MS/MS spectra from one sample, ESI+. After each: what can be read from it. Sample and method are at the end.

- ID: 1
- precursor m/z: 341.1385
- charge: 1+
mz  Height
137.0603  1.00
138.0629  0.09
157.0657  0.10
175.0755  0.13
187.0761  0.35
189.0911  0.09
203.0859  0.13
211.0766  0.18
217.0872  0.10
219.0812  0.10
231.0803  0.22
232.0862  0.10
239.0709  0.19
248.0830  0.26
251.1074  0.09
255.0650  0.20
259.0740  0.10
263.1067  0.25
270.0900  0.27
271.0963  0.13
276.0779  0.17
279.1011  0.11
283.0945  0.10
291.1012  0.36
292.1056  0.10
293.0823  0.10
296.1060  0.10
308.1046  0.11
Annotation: [M+H-H2O]+, C20H22O6, COc1ccc(C2OCC3C(c4ccc(OC)c(O)c4)OCC23)cc1O, 5-[6-(3-hydroxy-4-methoxyphenyl)-1,3,3a,4,6,6a-hexahydrofuro[3,4-c]furan-3-yl]-2-methoxyphenol [level 2]. Class: Lignans, neolignans and related compounds / Furanoid lignans. Elutes at 4.7 min.
Peak formulas, by exact mass: 137.0603 C8H9O2+; 157.0657 C11H9O+ (C9H12O4 lost); 187.0761 C12H11O2+ (C8H10O3 lost); 203.0859 C16H11+ (C4H10O5 lost); 211.0766 C14H11O2+ (C6H10O3 lost); 219.0812 C16H11O+ (C4H10O4 lost); 239.0709 C15H11O3+ (C5H10O2 lost); 270.0900 C16H14O4+•; 293.0823 C18H13O4+ (C2H8O lost)

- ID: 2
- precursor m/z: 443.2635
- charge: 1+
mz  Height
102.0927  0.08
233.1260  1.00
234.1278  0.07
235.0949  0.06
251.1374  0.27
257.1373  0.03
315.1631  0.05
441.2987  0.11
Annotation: The ion is C22H36N4NaO4+. (p = 0.97). Elutes at 3.4 min.
Peak formulas, by exact mass: 102.0927 C5H12NO+; 233.1260 C8H17N4O4+; 235.0949 C11H16NaO4+; 251.1374 C11H20N2NaO3+ (C11H16N2O lost)

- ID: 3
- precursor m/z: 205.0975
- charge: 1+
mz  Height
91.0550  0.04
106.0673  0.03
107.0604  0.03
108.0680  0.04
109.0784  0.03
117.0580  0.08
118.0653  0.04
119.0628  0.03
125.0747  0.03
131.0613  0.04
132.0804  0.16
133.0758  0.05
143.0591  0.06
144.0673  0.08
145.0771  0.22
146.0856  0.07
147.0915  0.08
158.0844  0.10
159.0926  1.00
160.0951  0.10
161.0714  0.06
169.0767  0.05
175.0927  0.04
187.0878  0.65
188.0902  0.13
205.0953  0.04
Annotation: Likely formula C11H12N2O2 ([M+H]+, ion C11H13N2O2+). (p = 0.92). Elutes at 3.4 min.
Peak formulas, by exact mass: 118.0653 C8H8N+ (C3H5NO2 lost); 131.0613 C8H7N2+ (C3H6O2 lost); 145.0771 C9H9N2+ (C2H4O2 lost); 159.0926 C10H11N2+ (CH2O2 lost); 161.0714 C9H9N2O+ (C2H4O lost); 169.0767 C11H9N2+ (2 H2O lost); 187.0878 C11H11N2O+ (H2O lost)

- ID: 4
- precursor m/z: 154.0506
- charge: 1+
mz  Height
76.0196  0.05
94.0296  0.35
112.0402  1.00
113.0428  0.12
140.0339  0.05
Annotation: Likely formula C7H7NO3 ([M+H]+, ion C7H8NO3+). Likely class: Pyridines and derivatives. (p = 0.99). Elutes at 1.4 min.
Peak formulas, by exact mass: 94.0296 C5H4NO+ (C2H4O2 lost); 112.0402 C5H6NO2+ (C2H2O lost)

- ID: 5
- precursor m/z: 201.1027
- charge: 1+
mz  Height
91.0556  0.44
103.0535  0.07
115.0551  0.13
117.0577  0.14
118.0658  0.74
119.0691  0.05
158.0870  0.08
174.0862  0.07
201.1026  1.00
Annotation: Likely formula C12H12N2O ([M+H]+, ion C12H13N2O+). (p = 0.94). Elutes at 4.8 min.
Possible structures for C12H12N2O [M+H]+ (probability): 34% 4-benzylidene-2-ethyl-1H-imidazol-5-one, CCC1=NC(=Cc2ccccc2)C(=O)N1; 12% 2-benzylidene-5-methyliminopyrrolidin-3-one, CN=C1CC(=O)C(=Cc2ccccc2)N1; 5% 5-benzylidene-2,3-dimethylimidazol-4-one, CC1=NC(=Cc2ccccc2)C(=O)N1C; 49% something else
Peak formulas, by exact mass: 91.0556 C7H7+ (C5H6N2O lost); 115.0551 C9H7+ (C3H6N2O lost); 117.0577 C8H7N+•; 118.0658 C8H8N+ (C4H5NO lost); 201.1026 C12H13N2O+ (precursor)

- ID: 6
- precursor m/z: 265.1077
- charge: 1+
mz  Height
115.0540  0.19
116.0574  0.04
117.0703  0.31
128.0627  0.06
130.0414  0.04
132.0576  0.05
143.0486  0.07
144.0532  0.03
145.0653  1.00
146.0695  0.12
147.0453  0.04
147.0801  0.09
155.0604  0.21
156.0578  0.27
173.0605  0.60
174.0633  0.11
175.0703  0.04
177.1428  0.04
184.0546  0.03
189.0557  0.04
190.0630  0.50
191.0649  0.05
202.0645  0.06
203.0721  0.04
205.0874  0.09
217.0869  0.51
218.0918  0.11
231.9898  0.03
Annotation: The ion is C14H17O5+. (p = 0.97). Elutes at 4.6 min.
Possible structures (probability): 6% COC(=O)C=CC=Cc1cc(OC)c(O)c(OC)c1 as [M+H]+; 5% COc1cc(C2OCC3C(O)OCC23)cc(OC)c1O as [M+H-H2O]+; 89% something else
Peak formulas, by exact mass: 117.0703 C9H9+ (C5H8O5 lost); 145.0653 C10H9O+ (C4H8O4 lost); 147.0453 C9H7O2+ (C5H10O3 lost); 156.0578 C11H8O+•; 173.0605 C11H9O2+ (C3H8O3 lost); 190.0630 C11H10O3+•; 203.0721 C12H11O3+ (C2H6O2 lost); 205.0874 C12H13O3+ (C2H4O2 lost); 217.0869 C13H13O3+ (CH4O2 lost)

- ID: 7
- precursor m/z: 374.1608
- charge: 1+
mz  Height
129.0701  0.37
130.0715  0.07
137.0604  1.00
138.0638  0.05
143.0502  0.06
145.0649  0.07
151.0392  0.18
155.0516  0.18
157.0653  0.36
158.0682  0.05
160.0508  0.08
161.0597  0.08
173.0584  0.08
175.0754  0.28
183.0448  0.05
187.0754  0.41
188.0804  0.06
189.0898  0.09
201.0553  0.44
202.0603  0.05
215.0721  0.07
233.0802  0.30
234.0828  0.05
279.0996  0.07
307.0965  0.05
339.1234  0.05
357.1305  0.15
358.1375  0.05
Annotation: The ion is C20H24NO6+. (p = 1.00). Elutes at 4.8 min.
Peak formulas, by exact mass: 129.0701 C10H9+; 137.0604 C8H9O2+; 143.0502 C10H7O+; 145.0649 C10H9O+; 151.0392 C8H7O3+; 157.0653 C11H9O+; 183.0448 C12H7O2+ (C8H17NO4 lost); 201.0553 C12H9O3+ (C8H15NO3 lost); 215.0721 C13H11O3+ (C7H13NO3 lost); 339.1234 C20H19O5+ (H2O + NH3 lost)

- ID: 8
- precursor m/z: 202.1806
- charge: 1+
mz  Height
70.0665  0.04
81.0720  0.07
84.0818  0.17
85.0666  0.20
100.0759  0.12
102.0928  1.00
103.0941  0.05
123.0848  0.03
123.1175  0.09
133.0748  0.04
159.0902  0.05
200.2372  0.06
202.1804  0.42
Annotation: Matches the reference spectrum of 4-Hydroxy-1-(2-hydroxyethyl)-2,2,6,6-tetramethylpiperidine. Formula C11H23NO2, ion [M+H]+, structure CC1(C)CC(O)CC(C)(C)N1CCO. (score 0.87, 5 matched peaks). Elutes at 0.3 min.
Peak formulas, by exact mass: 84.0818 C5H10N+ tetrahydropyridinium (piperidine type); 102.0928 C5H12NO+ (C6H12O lost); 123.1175 C9H15+ (C2H9NO2 lost); 202.1804 C11H24NO2+ (precursor)

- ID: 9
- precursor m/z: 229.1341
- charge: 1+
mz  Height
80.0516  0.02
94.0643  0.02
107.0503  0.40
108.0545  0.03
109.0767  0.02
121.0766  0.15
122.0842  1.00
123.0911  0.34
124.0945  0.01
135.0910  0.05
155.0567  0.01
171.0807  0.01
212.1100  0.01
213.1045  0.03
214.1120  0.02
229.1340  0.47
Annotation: Likely formula C14H16N2O ([M+H]+, ion C14H17N2O+). (p = 1.00). Elutes at 4.5 min.
Peak formulas, by exact mass: 107.0503 C7H7O+ (C7H10N2 lost); 121.0766 C7H9N2+ (C7H8O lost); 122.0842 C7H10N2+•; 229.1340 C14H17N2O+ (precursor)

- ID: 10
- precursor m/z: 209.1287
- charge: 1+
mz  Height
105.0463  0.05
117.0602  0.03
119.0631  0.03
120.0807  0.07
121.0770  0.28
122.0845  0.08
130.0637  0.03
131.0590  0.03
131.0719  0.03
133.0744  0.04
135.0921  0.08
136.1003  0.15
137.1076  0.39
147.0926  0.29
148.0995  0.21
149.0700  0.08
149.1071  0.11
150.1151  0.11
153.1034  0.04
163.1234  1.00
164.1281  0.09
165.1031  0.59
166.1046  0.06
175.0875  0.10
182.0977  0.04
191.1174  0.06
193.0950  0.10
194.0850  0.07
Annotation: The ion is C11H17N2O2+. (p = 0.99). Elutes at 3.8 min.
Peak formulas, by exact mass: 105.0463 C6H5N2+ (C5H12O2 lost); 120.0807 C8H10N+ (C3H7NO2 lost); 121.0770 C7H9N2+ (C4H8O2 lost); 135.0921 C8H11N2+ (C3H6O2 lost); 136.1003 C8H12N2+•; 137.1076 C8H13N2+ (C3H4O2 lost); 147.0926 C9H11N2+ (C2H6O2 lost); 153.1034 C8H13N2O+ (C3H4O lost); 163.1234 C10H15N2+ (CH2O2 lost); 165.1031 C9H13N2O+ (C2H4O lost); 175.0875 C10H11N2O+ (CH6O lost)

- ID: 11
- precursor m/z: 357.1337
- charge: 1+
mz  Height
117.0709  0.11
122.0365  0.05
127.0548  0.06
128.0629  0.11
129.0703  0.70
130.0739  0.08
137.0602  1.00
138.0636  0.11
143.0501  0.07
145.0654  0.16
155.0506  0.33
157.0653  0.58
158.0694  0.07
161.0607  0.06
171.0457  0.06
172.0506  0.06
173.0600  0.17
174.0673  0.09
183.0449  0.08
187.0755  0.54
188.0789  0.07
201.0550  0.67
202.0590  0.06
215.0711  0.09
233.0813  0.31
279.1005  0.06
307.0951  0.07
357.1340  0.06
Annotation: Likely formula C20H20O6 ([M+H]+, ion C20H21O6+). (p = 0.97). Elutes at 4.8 min.
Possible structures for C20H20O6 [M+H]+ (probability): 27% Conidendrin, COc1cc(C2c3cc(O)c(OC)cc3CC3C(=O)OCC32)ccc1O; 18% 3,4-bis[(4-hydroxy-3-methoxyphenyl)methyl]-2H-furan-5-one, COc1cc(CC2=C(Cc3ccc(O)c(OC)c3)C(=O)OC2)ccc1O; 17% C=C1C(=O)OCC1C(c1ccc(O)c(OC)c1)c1ccc(O)c(OC)c1; 6% COc1cc(C2c3cc(O)c(OC)cc3C=C(CO)C2C=O)ccc1O; 32% something else
Peak formulas, by exact mass: 117.0709 C9H9+; 127.0548 C10H7+; 128.0629 C10H8+•; 129.0703 C10H9+; 137.0602 C8H9O2+; 143.0501 C10H7O+; 145.0654 C10H9O+; 155.0506 C11H7O+; 157.0653 C11H9O+; 161.0607 C10H9O2+ (C10H12O4 lost); 171.0457 C11H7O2+ (C9H14O4 lost); 173.0600 C11H9O2+ (C9H12O4 lost); 183.0449 C12H7O2+ (C8H14O4 lost); 215.0711 C13H11O3+ (C7H10O3 lost); 357.1340 C20H21O6+ (precursor)

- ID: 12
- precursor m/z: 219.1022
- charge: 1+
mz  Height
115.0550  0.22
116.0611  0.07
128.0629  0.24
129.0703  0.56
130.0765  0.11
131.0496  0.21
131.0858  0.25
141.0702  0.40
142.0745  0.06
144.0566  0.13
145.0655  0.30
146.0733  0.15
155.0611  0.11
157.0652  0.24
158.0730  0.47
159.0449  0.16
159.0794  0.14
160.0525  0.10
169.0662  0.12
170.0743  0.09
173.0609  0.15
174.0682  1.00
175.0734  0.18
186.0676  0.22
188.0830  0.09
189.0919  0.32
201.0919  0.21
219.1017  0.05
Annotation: The ion is C13H15O3+. (p = 1.00). Elutes at 4.3 min.
Peak formulas, by exact mass: 115.0550 C9H7+ (C4H8O3 lost); 128.0629 C10H8+•; 129.0703 C10H9+ (C3H6O3 lost); 131.0496 C9H7O+ (C4H8O2 lost); 131.0858 C10H11+ (C3H4O3 lost); 141.0702 C11H9+ (C2H6O3 lost); 145.0655 C10H9O+ (C3H6O2 lost); 146.0733 C10H10O+•; 157.0652 C11H9O+ (C2H6O2 lost); 158.0730 C11H10O+•; 159.0449 C10H7O2+ (C3H8O lost); 160.0525 C10H8O2+•; 169.0662 C12H9O+ (CH6O2 lost); 173.0609 C11H9O2+ (C2H6O lost); 174.0682 C11H10O2+•; 189.0919 C12H13O2+ (CH2O lost); 201.0919 C13H13O2+ (H2O lost); 219.1017 C13H15O3+ (precursor)

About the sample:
Source given for the study: food metagenome
Mass spectrometer: maXis
Study design: Global FoodOmics survey of thousands of food and beverage samples, ethanol-extracted and profiled by untargeted LC-MS/MS. It includes a cider fermentation time series of apple juice and skin sampled over fermentation days across orchards and apple varieties.
Extract: ethanol-water
Material: food
Method: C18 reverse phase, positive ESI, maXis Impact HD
Project: GFOP - Food - Plate1-26;28
